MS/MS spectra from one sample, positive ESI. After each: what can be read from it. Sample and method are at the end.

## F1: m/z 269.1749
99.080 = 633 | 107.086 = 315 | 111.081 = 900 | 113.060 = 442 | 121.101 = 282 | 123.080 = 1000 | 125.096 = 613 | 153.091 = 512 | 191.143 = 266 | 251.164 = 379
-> Composition C15H25O4+; not identified further. Estimated probability 1.00. tR 360 s.
Assigned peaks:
- 251.164 = C15H23O3+ (loss of H2O)
- 191.143 = C13H19O+ (loss of C2H6O3)
- 153.091 = C9H13O2+
- 125.096 = C8H13O+
- 113.060 = C6H9O2+
- 111.081 = C7H11O+
- 107.086 = C8H11+
- 99.080 = C6H11O+

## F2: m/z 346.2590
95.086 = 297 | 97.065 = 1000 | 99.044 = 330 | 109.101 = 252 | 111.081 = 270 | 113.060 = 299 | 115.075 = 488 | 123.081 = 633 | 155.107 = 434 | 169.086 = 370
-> Tentative composition C18H36NO5+. Estimated probability 0.79. tR 361 s.
Assigned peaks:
- 169.086 = C9H13O3+
- 155.107 = C9H15O2+
- 115.075 = C6H11O2+
- 113.060 = C6H9O2+
- 111.081 = C7H11O+
- 109.101 = C8H13+
- 99.044 = C5H7O2+
- 97.065 = C6H9O+
- 95.086 = C7H11+

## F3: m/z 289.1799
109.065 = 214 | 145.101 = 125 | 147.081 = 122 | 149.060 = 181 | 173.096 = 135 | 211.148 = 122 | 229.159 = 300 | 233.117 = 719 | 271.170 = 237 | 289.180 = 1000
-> Composition C18H25O3+; not identified further. Estimated probability 0.99. tR 363 s.
Assigned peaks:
- 289.180 = C18H25O3+ (precursor)
- 271.170 = C18H23O2+ (loss of H2O)
- 233.117 = C14H17O3+ (loss of C4H8)
- 229.159 = C16H21O+ (loss of C2H4O2)
- 211.148 = C16H19+ (loss of C2H6O3)
- 173.096 = C12H13O+
- 149.060 = C9H9O2+
- 147.081 = C10H11O+
- 145.101 = C11H13+
- 109.065 = C7H9O+

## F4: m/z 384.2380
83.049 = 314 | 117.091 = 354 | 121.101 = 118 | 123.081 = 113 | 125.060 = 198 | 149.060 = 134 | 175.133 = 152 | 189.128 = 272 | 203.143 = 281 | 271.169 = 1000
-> Ion C20H34NO6+, likely [M+NH4]+ of C20H30O6; structure open. Estimated probability 0.95. tR 364 s.
Assigned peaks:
- 271.169 = C18H23O2+
- 203.143 = C14H19O+
- 189.128 = C13H17O+
- 175.133 = C9H19O3+
- 149.060 = C9H9O2+
- 125.060 = C7H9O2+
- 117.091 = C6H13O2+
- 83.049 = C5H7O+

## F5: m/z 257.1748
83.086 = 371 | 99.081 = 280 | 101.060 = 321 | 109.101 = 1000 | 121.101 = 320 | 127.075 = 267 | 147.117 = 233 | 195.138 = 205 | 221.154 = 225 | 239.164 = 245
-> Composition C14H25O4+; not identified further. Estimated probability 0.99. tR 365 s.
Assigned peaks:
- 239.164 = C14H23O3+ (loss of H2O)
- 221.154 = C14H21O2+ (loss of 2 H2O)
- 195.138 = C12H19O2+ (loss of C2H6O2)
- 147.117 = C11H15+
- 127.075 = C7H11O2+
- 109.101 = C8H13+
- 101.060 = C5H9O2+
- 99.081 = C6H11O+
- 83.086 = C6H11+

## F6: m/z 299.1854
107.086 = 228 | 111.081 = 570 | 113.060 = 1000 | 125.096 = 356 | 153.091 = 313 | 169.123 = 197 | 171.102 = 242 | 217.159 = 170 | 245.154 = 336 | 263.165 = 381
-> Composition C16H27O5+; not identified further. Estimated probability 0.99. tR 365 s.
Assigned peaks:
- 263.165 = C16H23O3+ (loss of 2 H2O)
- 245.154 = C16H21O2+ (loss of 3 H2O)
- 217.159 = C15H21O+ (loss of CH6O4)
- 171.102 = C9H15O3+
- 169.123 = C10H17O2+
- 153.091 = C9H13O2+
- 125.096 = C8H13O+
- 113.060 = C6H9O2+
- 111.081 = C7H11O+
- 107.086 = C8H11+

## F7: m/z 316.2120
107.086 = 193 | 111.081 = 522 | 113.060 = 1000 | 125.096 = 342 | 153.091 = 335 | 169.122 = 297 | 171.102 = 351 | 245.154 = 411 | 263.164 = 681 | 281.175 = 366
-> Composition C16H30NO5+; not identified further. Estimated probability 1.00. tR 367 s.
Assigned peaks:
- 281.175 = C16H25O4+ (loss of H2O + NH3)
- 263.164 = C16H23O3+ (loss of 2 H2O + NH3)
- 245.154 = C16H21O2+ (loss of H9NO3)
- 171.102 = C9H15O3+
- 169.122 = C10H17O2+
- 153.091 = C9H13O2+
- 125.096 = C8H13O+
- 113.060 = C6H9O2+
- 111.081 = C7H11O+
- 107.086 = C8H11+

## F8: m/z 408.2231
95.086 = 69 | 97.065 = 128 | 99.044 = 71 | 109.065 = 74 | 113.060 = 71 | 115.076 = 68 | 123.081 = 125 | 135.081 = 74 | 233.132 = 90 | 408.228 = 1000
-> No confident match or formula. tR 368 s.

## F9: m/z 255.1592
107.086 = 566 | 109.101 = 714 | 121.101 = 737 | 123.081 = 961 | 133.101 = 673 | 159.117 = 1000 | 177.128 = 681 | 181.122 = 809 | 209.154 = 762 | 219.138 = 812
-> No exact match. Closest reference: Dihydroartemisinin, CC1CCC2C(C)C(O)OC3OC4(C)CCC1C32OO4 ([M+H-H2O]+ 267.1591), shifted by -12.0000 (-C). Ion formula C14H23O4+. The scaffold is a hypothesis. tR 370 s.
Assigned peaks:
- 219.138 = C14H19O2+ (loss of 2 H2O)
- 209.154 = C13H21O2+ (loss of CH2O2)
- 177.128 = C12H17O+ (loss of C2H6O3)
- 159.117 = C12H15+ (loss of C2H8O4)
- 109.101 = C8H13+
- 107.086 = C8H11+

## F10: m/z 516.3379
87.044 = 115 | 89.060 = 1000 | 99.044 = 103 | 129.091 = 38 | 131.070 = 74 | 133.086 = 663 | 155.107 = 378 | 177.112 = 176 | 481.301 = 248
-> Ion C23H50NO11+, likely [M+NH4]+ of C23H46O11; structure open. Estimated probability 0.94. tR 371 s.
Assigned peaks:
- 481.301 = C23H45O10+ (loss of H2O + NH3)
- 177.112 = C8H17O4+
- 155.107 = C9H15O2+
- 131.070 = C6H11O3+
- 99.044 = C5H7O2+
- 89.060 = C4H9O2+
- 87.044 = C4H7O2+

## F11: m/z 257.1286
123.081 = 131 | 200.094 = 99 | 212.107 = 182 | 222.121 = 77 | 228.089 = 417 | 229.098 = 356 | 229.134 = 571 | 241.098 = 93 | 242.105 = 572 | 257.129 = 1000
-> Composition C15H17N2O2+; not identified further. Estimated probability 1.00. tR 372 s.
Assigned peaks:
- 257.129 = C15H17N2O2+ (precursor)
- 242.105 = C14H14N2O2+•
- 241.098 = C14H13N2O2+ (loss of CH4)
- 229.134 = C14H17N2O+ (loss of CO)
- 229.098 = C13H13N2O2+ (loss of C2H4)
- 228.089 = C13H12N2O2+•
- 212.107 = C14H14NO+ (loss of CH3NO)
- 200.094 = C12H12N2O+•

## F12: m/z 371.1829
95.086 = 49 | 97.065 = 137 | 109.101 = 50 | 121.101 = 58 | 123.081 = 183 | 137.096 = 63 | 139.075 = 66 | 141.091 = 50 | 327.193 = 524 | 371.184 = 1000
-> Ion C20H28NaO5+, likely [M+Na]+ of C20H28O5; structure open. Estimated probability 0.95. tR 373 s.
Assigned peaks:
- 371.184 = C20H28NaO5+ (precursor)
- 327.193 = C19H28NaO3+ (loss of CO2)
- 141.091 = C8H13O2+
- 139.075 = C8H11O2+
- 109.101 = C8H13+
- 97.065 = C6H9O+
- 95.086 = C7H11+

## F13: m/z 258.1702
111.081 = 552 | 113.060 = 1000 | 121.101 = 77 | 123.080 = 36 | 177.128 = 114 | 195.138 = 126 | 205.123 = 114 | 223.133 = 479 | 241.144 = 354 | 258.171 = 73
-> Composition C13H24NO4+; not identified further. Likely class: Lactones. Estimated probability 1.00. tR 374 s.
Assigned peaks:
- 258.171 = C13H24NO4+ (precursor)
- 241.144 = C13H21O4+ (loss of NH3)
- 223.133 = C13H19O3+ (loss of H2O + NH3)
- 205.123 = C13H17O2+ (loss of 2 H2O + NH3)
- 195.138 = C12H19O2+ (loss of CH5NO2)
- 177.128 = C12H17O+ (loss of CH7NO3)
- 113.060 = C6H9O2+
- 111.081 = C7H11O+

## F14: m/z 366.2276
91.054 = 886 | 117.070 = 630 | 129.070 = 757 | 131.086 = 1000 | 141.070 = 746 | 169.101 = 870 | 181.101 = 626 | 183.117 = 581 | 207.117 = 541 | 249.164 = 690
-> Ion C20H32NO5+, likely [M+NH4]+ of C20H28O5; structure open. Estimated probability 0.96. tR 374 s.
Assigned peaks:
- 249.164 = C19H21+
- 183.117 = C14H15+
- 181.101 = C14H13+
- 169.101 = C13H13+
- 141.070 = C11H9+
- 131.086 = C10H11+
- 129.070 = C10H9+
- 117.070 = C9H9+
- 91.054 = C7H7+

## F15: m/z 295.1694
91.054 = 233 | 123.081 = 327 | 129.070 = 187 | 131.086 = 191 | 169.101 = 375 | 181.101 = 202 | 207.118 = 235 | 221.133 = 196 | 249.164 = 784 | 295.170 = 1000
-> Composition C20H23O2+; not identified further. Estimated probability 1.00. tR 375 s.
Assigned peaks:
- 295.170 = C20H23O2+ (precursor)
- 249.164 = C19H21+ (loss of CH2O2)
- 221.133 = C17H17+ (loss of C3H6O2)
- 207.118 = C16H15+ (loss of C4H8O2)
- 181.101 = C14H13+
- 169.101 = C13H13+
- 131.086 = C10H11+
- 129.070 = C10H9+
- 91.054 = C7H7+

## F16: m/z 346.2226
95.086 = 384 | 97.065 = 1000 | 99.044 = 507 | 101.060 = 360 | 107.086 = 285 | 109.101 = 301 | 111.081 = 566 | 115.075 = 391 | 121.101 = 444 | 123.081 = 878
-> Composition C17H32NO6+; not identified further. Estimated probability 0.96. tR 376 s.
Assigned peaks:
- 115.075 = C6H11O2+
- 111.081 = C7H11O+
- 109.101 = C8H13+
- 107.086 = C8H11+
- 101.060 = C5H9O2+
- 99.044 = C5H7O2+
- 97.065 = C6H9O+
- 95.086 = C7H11+

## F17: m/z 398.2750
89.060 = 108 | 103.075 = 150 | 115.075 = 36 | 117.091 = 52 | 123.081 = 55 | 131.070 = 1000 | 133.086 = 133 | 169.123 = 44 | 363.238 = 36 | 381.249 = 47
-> Ion C18H40NO8+, likely [M+NH4]+ of C18H36O8; structure open. Estimated probability 0.94. tR 377 s.
Assigned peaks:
- 381.249 = C18H37O8+ (loss of NH3)
- 169.123 = C10H17O2+
- 131.070 = C6H11O3+
- 117.091 = C6H13O2+
- 103.075 = C5H11O2+
- 89.060 = C4H9O2+

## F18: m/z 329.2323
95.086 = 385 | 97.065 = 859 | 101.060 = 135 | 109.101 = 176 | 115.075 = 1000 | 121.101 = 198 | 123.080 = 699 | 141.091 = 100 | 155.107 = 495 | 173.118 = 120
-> Composition C18H33O5+; not identified further. Estimated probability 0.99. tR 377 s.
Assigned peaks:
- 173.118 = C9H17O3+
- 155.107 = C9H15O2+
- 141.091 = C8H13O2+
- 115.075 = C6H11O2+
- 109.101 = C8H13+
- 101.060 = C5H9O2+
- 97.065 = C6H9O+
- 95.086 = C7H11+

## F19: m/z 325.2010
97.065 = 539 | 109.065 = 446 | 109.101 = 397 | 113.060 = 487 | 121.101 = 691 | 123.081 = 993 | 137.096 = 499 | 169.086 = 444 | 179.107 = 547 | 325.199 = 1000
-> Unknown. tR 378 s.

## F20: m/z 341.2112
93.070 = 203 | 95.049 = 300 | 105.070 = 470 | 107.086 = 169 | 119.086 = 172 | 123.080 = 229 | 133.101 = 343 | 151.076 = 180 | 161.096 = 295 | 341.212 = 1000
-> Composition C22H29O3+; not identified further. Estimated probability 1.00. tR 378 s.
Assigned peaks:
- 341.212 = C22H29O3+ (precursor)
- 161.096 = C11H13O+
- 151.076 = C9H11O2+
- 119.086 = C9H11+
- 107.086 = C8H11+
- 105.070 = C8H9+
- 95.049 = C6H7O+
- 93.070 = C7H9+

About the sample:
Sample origin: Pseudo-nitzschia cuspidata
Mass spectrometer: Q Exactive
Sample metadata: treatment: jasmonic acid; method: Q Exactive
Study: 220420 PcuspJA EnvMetabOrbi
Keywords: Ocean
